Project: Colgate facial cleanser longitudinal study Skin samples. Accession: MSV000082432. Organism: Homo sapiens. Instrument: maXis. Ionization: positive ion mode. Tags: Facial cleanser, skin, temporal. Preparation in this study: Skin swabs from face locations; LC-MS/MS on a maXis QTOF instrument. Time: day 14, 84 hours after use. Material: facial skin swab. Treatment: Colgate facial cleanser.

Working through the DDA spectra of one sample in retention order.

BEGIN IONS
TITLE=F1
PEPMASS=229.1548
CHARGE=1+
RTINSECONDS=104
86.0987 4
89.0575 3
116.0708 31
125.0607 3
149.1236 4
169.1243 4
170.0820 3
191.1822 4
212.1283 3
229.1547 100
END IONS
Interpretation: C11H21N2O3+; most likely C11H20N2O3 as [M+H]+. No structure assigned. Likely class: Carboxylic acids and derivatives. Estimated probability 0.90.
Peak assignments: 229.1547 = C11H21N2O3+ precursor; 212.1283 = C11H18NO3+; 170.0820 = C8H12NO3+; 125.0607 = C7H9O2+; 116.0708 = C5H10NO2+

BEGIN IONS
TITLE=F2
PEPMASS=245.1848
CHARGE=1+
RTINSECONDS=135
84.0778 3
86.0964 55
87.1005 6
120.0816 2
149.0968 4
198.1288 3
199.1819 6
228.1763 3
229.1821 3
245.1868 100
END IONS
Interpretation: C12H25N2O3+; most likely C12H24N2O3 as [M+H]+. No structure assigned. Estimated probability 0.95.
Structure candidates for C12H24N2O3 [M+H]+, most likely first: Leucylleucine, CC(C)CC(N)C(=O)NC(CC(C)C)C(=O)O (0.25); H-Leu-Ile-OH, CCC(C)C(NC(=O)C(N)CC(C)C)C(=O)O (0.13); H-Ile-Leu-OH, CCC(C)C(N)C(=O)NC(CC(C)C)C(=O)O (0.06); 2-(2-aminohexanoylamino)-4-methylpentanoic acid, CCCCC(N)C(=O)NC(CC(C)C)C(=O)O (0.05); something else (0.51)
Peak assignments: 245.1868 = C12H25N2O3+ precursor; 199.1819 = C11H23N2O+; 149.0968 = C10H13O+; 120.0816 = C8H10N+; 86.0964 = C5H12N+

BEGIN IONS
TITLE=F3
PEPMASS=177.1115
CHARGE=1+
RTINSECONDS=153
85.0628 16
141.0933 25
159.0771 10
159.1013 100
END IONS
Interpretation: C8H17O4+; most likely C8H16O4 as [M+H]+. No structure assigned. Likely class: Glycerolipids. Estimated probability 0.97.
Structure candidates for C8H16O4 [M+H]+, most likely first: 1,3-dihydroxypropan-2-yl 3-methylbutanoate, CC(C)CC(=O)OC(CO)CO (0.34); 1,3-dihydroxypropan-2-yl 2-methylbutanoate, CCC(C)C(=O)OC(CO)CO (0.06); 3-(3-methylbutyryl)-glycerol, CC(C)CC(=O)OCC(O)CO (0.06); pentanoic acid 2,3-dihydroxy-propyl ester, CCCCC(=O)OCC(O)CO (0.06); 2,3-dihydroxypropyl 2-methylbutanoate, CCC(C)C(=O)OCC(O)CO (0.04); something else (0.44)
Peak assignments: 159.1013 = C8H15O3+

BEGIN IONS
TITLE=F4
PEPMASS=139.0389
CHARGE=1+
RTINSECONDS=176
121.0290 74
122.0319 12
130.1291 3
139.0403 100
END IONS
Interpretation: C7H7O3+; most likely C7H6O3 as [M+H]+. No structure assigned. Estimated probability 0.95.
Structure candidates for C7H6O3 [M+H]+, most likely first: Salicylic acid, O=C(O)c1ccccc1O (0.37); 3-(furan-2-yl)prop-2-enoic acid, O=C(O)C=Cc1ccco1 (0.03); something else (0.60)
Peak assignments: 139.0403 = C7H7O3+ precursor; 121.0290 = C7H5O2+

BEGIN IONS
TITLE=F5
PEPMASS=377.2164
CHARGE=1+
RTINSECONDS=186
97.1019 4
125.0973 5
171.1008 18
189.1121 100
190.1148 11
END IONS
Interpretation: Composition C18H33O8+; not identified further. Estimated probability 1.00.
Peak assignments: 189.1121 = C9H17O4+; 171.1008 = C9H15O3+; 125.0973 = C8H13O+; 97.1019 = C7H13+

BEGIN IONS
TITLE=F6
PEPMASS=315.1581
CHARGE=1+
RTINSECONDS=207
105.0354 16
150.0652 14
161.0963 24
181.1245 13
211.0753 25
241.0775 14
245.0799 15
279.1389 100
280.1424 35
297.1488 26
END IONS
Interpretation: Composition C19H23O4+; not identified further. Estimated probability 0.98.
Peak assignments: 297.1488 = C19H21O3+; 279.1389 = C19H19O2+; 245.0799 = C14H13O4+; 211.0753 = C14H11O2+; 161.0963 = C11H13O+

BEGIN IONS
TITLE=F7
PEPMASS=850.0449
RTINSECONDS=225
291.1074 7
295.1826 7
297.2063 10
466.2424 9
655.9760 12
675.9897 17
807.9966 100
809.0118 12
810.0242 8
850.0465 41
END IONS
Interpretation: Unknown.

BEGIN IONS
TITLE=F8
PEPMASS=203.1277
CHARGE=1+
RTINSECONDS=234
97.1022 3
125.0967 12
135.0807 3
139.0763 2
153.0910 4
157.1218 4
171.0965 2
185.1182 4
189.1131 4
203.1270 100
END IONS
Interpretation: Composition C10H19O4+; not identified further. Estimated probability 0.99.
Peak assignments: 203.1270 = C10H19O4+ precursor; 189.1131 = C9H17O4+; 185.1182 = C10H17O3+; 157.1218 = C9H17O2+; 153.0910 = C9H13O2+; 139.0763 = C8H11O2+; 135.0807 = C9H11O+; 125.0967 = C8H13O+; 97.1022 = C7H13+

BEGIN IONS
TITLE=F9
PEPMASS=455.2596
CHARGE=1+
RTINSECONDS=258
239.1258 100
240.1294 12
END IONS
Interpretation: Composition C22H40NaO8+; not identified further. Estimated probability 0.98.

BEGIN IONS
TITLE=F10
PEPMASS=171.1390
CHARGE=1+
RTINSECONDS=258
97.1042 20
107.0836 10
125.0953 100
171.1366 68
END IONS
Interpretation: C10H19O2+; most likely C10H18O2 as [M+H]+. No structure assigned. Estimated probability 0.98.
Peak assignments: 171.1366 = C10H19O2+ precursor; 125.0953 = C8H13O+

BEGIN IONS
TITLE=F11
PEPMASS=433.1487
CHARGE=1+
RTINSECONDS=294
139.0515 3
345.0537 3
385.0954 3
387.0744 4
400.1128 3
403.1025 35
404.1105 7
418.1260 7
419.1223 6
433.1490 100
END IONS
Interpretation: C22H25O9+; most likely C22H24O9 as [M+H]+. No structure assigned. Likely class: Flavonoids. Estimated probability 0.98.
Peak assignments: 433.1490 = C22H25O9+ precursor; 403.1025 = C20H19O9+

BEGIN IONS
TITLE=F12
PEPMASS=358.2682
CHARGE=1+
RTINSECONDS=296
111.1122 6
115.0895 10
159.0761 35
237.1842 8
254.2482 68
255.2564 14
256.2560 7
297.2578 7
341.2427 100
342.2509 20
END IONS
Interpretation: C18H36N3O4+; most likely C18H35N3O4 as [M+H]+. No structure assigned. Likely class: Carboxylic acids and derivatives. Estimated probability 0.92.
Structure candidates for C18H35N3O4 [M+H]+, most likely first: Citrulline-C12:0, CCCCCCCCCCCC(=O)NC(CCCNC(N)=O)C(=O)O (in silico) (0.12); something else (0.88)
Peak assignments: 341.2427 = C18H33N2O4+; 254.2482 = C16H32NO+; 237.1842 = C15H25O2+; 159.0761 = C6H11N2O3+

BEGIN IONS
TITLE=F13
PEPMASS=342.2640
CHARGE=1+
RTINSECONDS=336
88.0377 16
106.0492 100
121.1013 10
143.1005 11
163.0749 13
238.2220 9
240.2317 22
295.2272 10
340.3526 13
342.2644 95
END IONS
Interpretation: Composition C19H36NO4+; not identified further. Estimated probability 0.98.
Peak assignments: 342.2644 = C19H36NO4+ precursor; 295.2272 = C18H31O3+; 240.2317 = C15H30NO+; 163.0749 = C10H11O2+; 121.1013 = C9H13+; 106.0492 = C3H8NO3+

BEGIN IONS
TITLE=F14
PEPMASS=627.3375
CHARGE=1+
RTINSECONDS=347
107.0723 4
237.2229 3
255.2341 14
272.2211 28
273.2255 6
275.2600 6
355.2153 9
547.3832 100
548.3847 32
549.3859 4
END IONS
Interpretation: C27H56NaO12S+; most likely C27H56O12S as [M+Na]+. No structure assigned. Likely class: Organic sulfuric acids and derivatives. This ion alone may not settle the call. Estimated probability 0.90.
Peak assignments: 547.3832 = C27H56NaO9+; 355.2153 = C16H35O6S+; 275.2600 = C16H35O3+

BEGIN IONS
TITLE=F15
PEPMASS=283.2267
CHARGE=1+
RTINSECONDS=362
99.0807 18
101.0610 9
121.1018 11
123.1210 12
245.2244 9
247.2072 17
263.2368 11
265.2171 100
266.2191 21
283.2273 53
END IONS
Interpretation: Composition C17H31O3+; not identified further. Estimated probability 0.99.
Peak assignments: 283.2273 = C17H31O3+ precursor; 265.2171 = C17H29O2+; 247.2072 = C17H27O+; 121.1018 = C9H13+; 101.0610 = C5H9O2+; 99.0807 = C6H11O+

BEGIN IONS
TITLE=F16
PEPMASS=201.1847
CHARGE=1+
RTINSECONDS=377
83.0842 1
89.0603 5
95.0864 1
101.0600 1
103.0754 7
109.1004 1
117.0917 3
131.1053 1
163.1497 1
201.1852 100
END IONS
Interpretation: Composition C12H25O2+; not identified further. Likely class: Fatty Acyls. Estimated probability 1.00.
Peak assignments: 201.1852 = C12H25O2+ precursor; 131.1053 = C7H15O2+; 117.0917 = C6H13O2+; 109.1004 = C8H13+; 103.0754 = C5H11O2+; 101.0600 = C5H9O2+; 95.0864 = C7H11+

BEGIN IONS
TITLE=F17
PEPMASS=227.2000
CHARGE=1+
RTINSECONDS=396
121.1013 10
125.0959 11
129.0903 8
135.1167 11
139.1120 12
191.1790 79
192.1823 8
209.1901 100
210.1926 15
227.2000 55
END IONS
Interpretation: Composition C14H27O2+; not identified further. Likely class: Lactones. Estimated probability 1.00.
Peak assignments: 227.2000 = C14H27O2+ precursor; 209.1901 = C14H25O+; 191.1790 = C14H23+; 139.1120 = C9H15O+; 129.0903 = C7H13O2+; 125.0959 = C8H13O+; 121.1013 = C9H13+

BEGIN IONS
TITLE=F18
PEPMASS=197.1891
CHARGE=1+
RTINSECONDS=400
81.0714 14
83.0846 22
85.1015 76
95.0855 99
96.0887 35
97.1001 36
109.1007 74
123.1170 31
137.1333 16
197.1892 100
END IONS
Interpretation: Composition C13H25O+; not identified further. Estimated probability 1.00.
Peak assignments: 197.1892 = C13H25O+ precursor; 137.1333 = C10H17+; 123.1170 = C9H15+; 109.1007 = C8H13+; 97.1001 = C7H13+; 95.0855 = C7H11+; 85.1015 = C6H13+; 83.0846 = C6H11+

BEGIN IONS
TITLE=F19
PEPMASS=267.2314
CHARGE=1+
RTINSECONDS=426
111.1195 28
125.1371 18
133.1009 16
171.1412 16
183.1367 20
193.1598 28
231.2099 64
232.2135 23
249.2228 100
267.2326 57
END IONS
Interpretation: Composition C17H31O2+; not identified further. Likely class: Lactones. Estimated probability 0.99.
Structure candidates for C17H30O2 [M+H]+, most likely first: 5-[(Z)-tridec-5-enyl]oxolan-2-one, CCCCCCCC=CCCCCC1CCC(=O)O1 (0.14); 5-[(E)-tridec-4-enyl]oxolan-2-one, CCCCCCCCC=CCCCC1CCC(=O)O1 (0.08); something else (0.78)
Peak assignments: 267.2326 = C17H31O2+ precursor; 249.2228 = C17H29O+; 231.2099 = C17H27+; 193.1598 = C13H21O+; 183.1367 = C11H19O2+; 133.1009 = C10H13+

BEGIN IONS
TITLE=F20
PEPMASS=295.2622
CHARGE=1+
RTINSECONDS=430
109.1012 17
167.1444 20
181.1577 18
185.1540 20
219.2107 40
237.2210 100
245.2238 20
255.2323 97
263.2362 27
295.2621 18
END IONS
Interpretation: Composition C19H35O2+; not identified further. Estimated probability 1.00.
Peak assignments: 295.2621 = C19H35O2+ precursor; 263.2362 = C18H31O+; 255.2323 = C16H31O2+; 237.2210 = C16H29O+; 219.2107 = C16H27+; 185.1540 = C11H21O2+; 181.1577 = C12H21O+; 167.1444 = C11H19O+; 109.1012 = C8H13+

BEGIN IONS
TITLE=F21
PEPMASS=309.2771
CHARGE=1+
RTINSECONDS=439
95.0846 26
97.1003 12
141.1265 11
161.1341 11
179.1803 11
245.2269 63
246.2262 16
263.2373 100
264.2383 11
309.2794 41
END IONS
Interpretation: C20H37O2+; most likely C20H36O2 as [M+H]+. No structure assigned. Likely class: Fatty Acyls. Estimated probability 0.94.
Peak assignments: 309.2794 = C20H37O2+ precursor; 263.2373 = C18H31O+; 245.2269 = C18H29+; 179.1803 = C13H23+; 141.1265 = C9H17O+; 97.1003 = C7H13+; 95.0846 = C7H11+

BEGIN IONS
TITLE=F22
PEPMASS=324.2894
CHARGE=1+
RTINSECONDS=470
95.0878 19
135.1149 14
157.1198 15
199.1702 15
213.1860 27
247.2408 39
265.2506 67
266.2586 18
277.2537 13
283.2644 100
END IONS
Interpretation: Composition C20H38NO2+; not identified further. Estimated probability 0.98.
Peak assignments: 283.2644 = C18H35O2+; 277.2537 = C19H33O+; 265.2506 = C18H33O+; 247.2408 = C18H31+; 213.1860 = C13H25O2+; 199.1702 = C12H23O2+

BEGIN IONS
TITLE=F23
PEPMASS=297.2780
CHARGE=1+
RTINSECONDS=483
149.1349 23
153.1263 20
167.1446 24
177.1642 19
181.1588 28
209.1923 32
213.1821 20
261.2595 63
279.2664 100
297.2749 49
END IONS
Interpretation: Composition C19H37O2+; not identified further. Estimated probability 1.00.
Peak assignments: 279.2664 = C19H35O+; 261.2595 = C19H33+; 181.1588 = C12H21O+; 153.1263 = C10H17O+

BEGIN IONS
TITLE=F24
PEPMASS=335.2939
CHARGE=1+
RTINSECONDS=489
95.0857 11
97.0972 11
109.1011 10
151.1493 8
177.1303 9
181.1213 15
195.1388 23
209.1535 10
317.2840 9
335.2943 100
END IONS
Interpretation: Composition C22H39O2+; not identified further. Estimated probability 0.98.
Peak assignments: 335.2943 = C22H39O2+ precursor; 317.2840 = C22H37O+; 209.1535 = C13H21O2+; 195.1388 = C12H19O2+; 181.1213 = C11H17O2+; 151.1493 = C11H19+; 109.1011 = C8H13+; 95.0857 = C7H11+
